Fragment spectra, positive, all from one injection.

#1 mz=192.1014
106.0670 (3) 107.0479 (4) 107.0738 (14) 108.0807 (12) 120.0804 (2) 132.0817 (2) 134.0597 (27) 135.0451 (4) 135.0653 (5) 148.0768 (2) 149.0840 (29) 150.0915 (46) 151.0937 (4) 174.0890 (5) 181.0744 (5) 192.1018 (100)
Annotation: Composition C11H14NO2+; not identified further. RT 165 s.
Assigned peaks: 192.1018 = C11H14NO2+ (precursor); 150.0915 = C9H12NO+ loss of C2H2O; 149.0840 = C9H11NO+•; 134.0597 = C8H8NO+ loss of C3H6O; 132.0817 = C9H10N+ loss of C2H4O2; 120.0804 = C8H10N+ loss of C3H4O2; 108.0807 = C7H10N+ loss of C4H4O2; 107.0738 = C7H9N+•

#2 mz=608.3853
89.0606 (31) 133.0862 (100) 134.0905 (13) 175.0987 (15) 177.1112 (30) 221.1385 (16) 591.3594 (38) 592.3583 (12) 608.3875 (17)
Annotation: C26H54O14, [M+NH4]+: HO-PEG13-OH or an isomer (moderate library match). OCCOCCOCCOCCOCCOCCOCCOCCOCCOCCOCCOCCOCCO. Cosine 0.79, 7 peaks. RT 234 s.
Assigned peaks: 608.3875 = C26H58NO14+ (precursor); 221.1385 = C10H21O5+; 177.1112 = C8H17O4+; 133.0862 = C6H13O3+; 89.0606 = C4H9O2+

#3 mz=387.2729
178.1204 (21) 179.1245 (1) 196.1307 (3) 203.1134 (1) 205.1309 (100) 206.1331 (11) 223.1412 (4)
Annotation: Composition C20H36N4NaO2+; not identified further. RT 249 s.
Assigned peaks: 205.1309 = C10H18N2NaO+; 178.1204 = C9H17NNaO+

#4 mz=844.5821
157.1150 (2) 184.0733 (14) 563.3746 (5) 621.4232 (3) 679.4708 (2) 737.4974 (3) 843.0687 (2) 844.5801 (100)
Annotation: Formula only (level 4): ion C49H83NO8P+; adduct uncertain. RT 635 s.
Assigned peaks: 844.5801 = C49H83NO8P+ (precursor); 563.3746 = C36H51O5+; 184.0733 = C5H15NO4P+

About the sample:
Mass spectrometer: maXis
Method: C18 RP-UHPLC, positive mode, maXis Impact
Run type: blank
Data set: GFOP - Food - Plate12 fruit vegetable
Keywords: Global FoodOmics, food, fruit, vegetable, GFOP, metabolome
